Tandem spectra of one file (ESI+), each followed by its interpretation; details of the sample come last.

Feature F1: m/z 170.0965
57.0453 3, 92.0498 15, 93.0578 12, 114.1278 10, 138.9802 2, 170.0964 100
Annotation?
The ion is C12H12N+. Class: Benzene and substituted derivatives. (p = 1.00). Retention time: 12.2 min.
Peak formulas, by exact mass: m/z 92.0498 C6H6N+ (C6H6 lost) | m/z 93.0578 C6H7N+• | m/z 170.0964 C12H12N+ (precursor)

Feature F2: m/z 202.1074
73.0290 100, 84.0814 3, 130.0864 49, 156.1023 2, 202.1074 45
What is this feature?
The ion is C9H16NO4+. Class: Carboxylic acids and derivatives. (p = 0.99). Retention time: 12.2 min.
Peak formulas, by exact mass: m/z 73.0290 C3H5O2+ (C6H11NO2 lost) | m/z 130.0864 C6H12NO2+ (C3H4O2 lost) | m/z 202.1074 C9H16NO4+ (precursor)

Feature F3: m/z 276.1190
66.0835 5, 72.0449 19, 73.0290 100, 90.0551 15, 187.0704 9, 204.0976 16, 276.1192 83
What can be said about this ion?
The ion is C10H18N3O6+. (p = 0.96). Retention time: 12.2 min.
Peak formulas, by exact mass: m/z 72.0449 C3H6NO+ | m/z 73.0290 C3H5O2+ | m/z 90.0551 C3H8NO2+ (C7H10N2O4 lost) | m/z 204.0976 C7H14N3O4+ (C3H4O2 lost) | m/z 276.1192 C10H18N3O6+ (precursor)

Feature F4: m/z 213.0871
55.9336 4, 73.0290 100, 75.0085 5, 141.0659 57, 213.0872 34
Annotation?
Ion C9H13N2O4+, likely [M+H]+ of C9H12N2O4; structure open. (p = 0.92). Retention time: 12.3 min.
Peak formulas, by exact mass: m/z 73.0290 C3H5O2+ (C6H8N2O2 lost) | m/z 75.0085 C2H3O3+ (C7H10N2O lost) | m/z 141.0659 C6H9N2O2+ (C3H4O2 lost) | m/z 213.0872 C9H13N2O4+ (precursor)

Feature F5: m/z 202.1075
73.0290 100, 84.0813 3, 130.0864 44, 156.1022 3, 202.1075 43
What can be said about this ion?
The ion is C9H16NO4+. Class: Carboxylic acids and derivatives. (p = 0.99). Retention time: 12.3 min.
Peak formulas, by exact mass: m/z 73.0290 C3H5O2+ (C6H11NO2 lost) | m/z 130.0864 C6H12NO2+ (C3H4O2 lost) | m/z 202.1075 C9H16NO4+ (precursor)

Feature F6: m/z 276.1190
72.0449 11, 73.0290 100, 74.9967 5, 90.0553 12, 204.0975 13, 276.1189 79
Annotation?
The ion is C10H18N3O6+. (p = 0.96). Retention time: 12.3 min.
Peak formulas, by exact mass: m/z 72.0449 C3H6NO+ | m/z 73.0290 C3H5O2+ | m/z 90.0553 C3H8NO2+ (C7H10N2O4 lost) | m/z 204.0975 C7H14N3O4+ (C3H4O2 lost) | m/z 276.1189 C10H18N3O6+ (precursor)

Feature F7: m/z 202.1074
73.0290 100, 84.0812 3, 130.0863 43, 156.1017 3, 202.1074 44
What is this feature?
The ion is C9H16NO4+. Class: Carboxylic acids and derivatives. (p = 0.99). Retention time: 12.4 min.
Peak formulas, by exact mass: m/z 73.0290 C3H5O2+ (C6H11NO2 lost) | m/z 130.0863 C6H12NO2+ (C3H4O2 lost) | m/z 202.1074 C9H16NO4+ (precursor)

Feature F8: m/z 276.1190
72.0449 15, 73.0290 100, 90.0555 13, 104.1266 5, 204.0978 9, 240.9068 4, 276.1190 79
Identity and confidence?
The ion is C10H18N3O6+. (p = 0.96). Retention time: 12.4 min.
Peak formulas, by exact mass: m/z 72.0449 C3H6NO+ | m/z 73.0290 C3H5O2+ | m/z 90.0555 C3H8NO2+ (C7H10N2O4 lost) | m/z 204.0978 C7H14N3O4+ (C3H4O2 lost) | m/z 276.1190 C10H18N3O6+ (precursor)

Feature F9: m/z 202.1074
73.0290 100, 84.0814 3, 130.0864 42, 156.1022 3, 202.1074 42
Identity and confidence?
The ion is C9H16NO4+. Class: Carboxylic acids and derivatives. (p = 0.99). Retention time: 12.5 min.
Peak formulas, by exact mass: m/z 73.0290 C3H5O2+ (C6H11NO2 lost) | m/z 130.0864 C6H12NO2+ (C3H4O2 lost) | m/z 202.1074 C9H16NO4+ (precursor)

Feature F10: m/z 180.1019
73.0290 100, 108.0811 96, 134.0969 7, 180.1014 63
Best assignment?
The ion is C10H14NO2+. (p = 1.00). Retention time: 12.5 min.
Peak formulas, by exact mass: m/z 73.0290 C3H5O2+ (C7H9N lost) | m/z 108.0811 C7H10N+ (C3H4O2 lost) | m/z 134.0969 C9H12N+ (CH2O2 lost) | m/z 180.1014 C10H14NO2+ (precursor)
Structure candidates for C10H13NO2 [M+H]+, most likely first: 3-hydroxy-N-(4-methylphenyl)propanamide, Cc1ccc(NC(=O)CCO)cc1 (7%) | 5-(3-hydroxypropionyl)-2,3-dihydro-1H-pyrrolizine, O=C(CCO)c1ccc2n1CCC2 (3%) | other (90%)

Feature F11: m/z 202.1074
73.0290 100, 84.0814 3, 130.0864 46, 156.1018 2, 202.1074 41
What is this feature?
The ion is C9H16NO4+. Class: Carboxylic acids and derivatives. (p = 0.99). Retention time: 12.6 min.
Peak formulas, by exact mass: m/z 73.0290 C3H5O2+ (C6H11NO2 lost) | m/z 130.0864 C6H12NO2+ (C3H4O2 lost) | m/z 202.1074 C9H16NO4+ (precursor)

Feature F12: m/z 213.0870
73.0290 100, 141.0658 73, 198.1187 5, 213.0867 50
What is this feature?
Ion C9H13N2O4+, likely [M+H]+ of C9H12N2O4; structure open. (p = 0.92). Retention time: 12.6 min.
Peak formulas, by exact mass: m/z 73.0290 C3H5O2+ (C6H8N2O2 lost) | m/z 141.0658 C6H9N2O2+ (C3H4O2 lost) | m/z 213.0867 C9H13N2O4+ (precursor)

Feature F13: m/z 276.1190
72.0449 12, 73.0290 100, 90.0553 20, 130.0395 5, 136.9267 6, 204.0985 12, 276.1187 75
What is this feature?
The ion is C10H18N3O6+. (p = 0.96). Retention time: 12.6 min.
Peak formulas, by exact mass: m/z 72.0449 C3H6NO+ | m/z 73.0290 C3H5O2+ | m/z 90.0553 C3H8NO2+ (C7H10N2O4 lost) | m/z 130.0395 C7H4N3+ (C3H14O6 lost) | m/z 204.0985 C7H14N3O4+ (C3H4O2 lost) | m/z 276.1187 C10H18N3O6+ (precursor)

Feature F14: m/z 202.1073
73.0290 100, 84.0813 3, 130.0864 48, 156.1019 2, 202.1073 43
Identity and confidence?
The ion is C9H16NO4+. Class: Carboxylic acids and derivatives. (p = 0.99). Retention time: 12.6 min.
Peak formulas, by exact mass: m/z 73.0290 C3H5O2+ (C6H11NO2 lost) | m/z 130.0864 C6H12NO2+ (C3H4O2 lost) | m/z 202.1073 C9H16NO4+ (precursor)

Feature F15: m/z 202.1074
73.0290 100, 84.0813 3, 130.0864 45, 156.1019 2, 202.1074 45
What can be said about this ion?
The ion is C9H16NO4+. (p = 0.99). Retention time: 12.7 min.
Peak formulas, by exact mass: m/z 73.0290 C3H5O2+ (C6H11NO2 lost) | m/z 130.0864 C6H12NO2+ (C3H4O2 lost) | m/z 202.1074 C9H16NO4+ (precursor)

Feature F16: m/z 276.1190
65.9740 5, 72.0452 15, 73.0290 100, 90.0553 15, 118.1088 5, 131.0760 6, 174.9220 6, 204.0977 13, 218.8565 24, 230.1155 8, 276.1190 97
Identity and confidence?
The ion is C10H18N3O6+. (p = 0.96). Retention time: 12.7 min.
Peak formulas, by exact mass: m/z 72.0452 C3H6NO+ | m/z 73.0290 C3H5O2+ | m/z 90.0553 C3H8NO2+ (C7H10N2O4 lost) | m/z 204.0977 C7H14N3O4+ (C3H4O2 lost) | m/z 276.1190 C10H18N3O6+ (precursor)

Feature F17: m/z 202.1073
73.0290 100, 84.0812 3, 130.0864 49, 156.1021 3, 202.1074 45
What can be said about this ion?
The ion is C9H16NO4+. Class: Carboxylic acids and derivatives. (p = 0.99). Retention time: 12.8 min.
Peak formulas, by exact mass: m/z 73.0290 C3H5O2+ (C6H11NO2 lost) | m/z 130.0864 C6H12NO2+ (C3H4O2 lost) | m/z 202.1074 C9H16NO4+ (precursor)

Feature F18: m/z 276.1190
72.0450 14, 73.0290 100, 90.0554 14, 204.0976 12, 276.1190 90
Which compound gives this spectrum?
The ion is C10H18N3O6+. (p = 0.96). Retention time: 12.9 min.
Peak formulas, by exact mass: m/z 72.0450 C3H6NO+ | m/z 73.0290 C3H5O2+ | m/z 90.0554 C3H8NO2+ (C7H10N2O4 lost) | m/z 204.0976 C7H14N3O4+ (C3H4O2 lost) | m/z 276.1190 C10H18N3O6+ (precursor)

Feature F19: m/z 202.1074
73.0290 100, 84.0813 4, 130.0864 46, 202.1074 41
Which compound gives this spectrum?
The ion is C9H16NO4+. Class: Carboxylic acids and derivatives. (p = 0.99). Retention time: 12.9 min.
Peak formulas, by exact mass: m/z 73.0290 C3H5O2+ (C6H11NO2 lost) | m/z 130.0864 C6H12NO2+ (C3H4O2 lost) | m/z 202.1074 C9H16NO4+ (precursor)

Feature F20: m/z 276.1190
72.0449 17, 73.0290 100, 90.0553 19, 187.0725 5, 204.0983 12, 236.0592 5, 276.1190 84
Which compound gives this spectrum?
The ion is C10H18N3O6+. (p = 0.96). Retention time: 13.0 min.
Peak formulas, by exact mass: m/z 72.0449 C3H6NO+ | m/z 73.0290 C3H5O2+ | m/z 90.0553 C3H8NO2+ (C7H10N2O4 lost) | m/z 187.0725 C7H11N2O4+ (C3H7NO2 lost) | m/z 204.0983 C7H14N3O4+ (C3H4O2 lost) | m/z 276.1190 C10H18N3O6+ (precursor)

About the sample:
Source given for the study: environmental samples
MS platform: Q Exactive
Preparation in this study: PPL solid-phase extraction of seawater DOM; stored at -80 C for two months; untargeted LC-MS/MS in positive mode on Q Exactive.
Method: LC-MS/MS positive mode, Q Exactive
Material: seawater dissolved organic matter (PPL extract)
Setting: shipboard incubation experiment
Study: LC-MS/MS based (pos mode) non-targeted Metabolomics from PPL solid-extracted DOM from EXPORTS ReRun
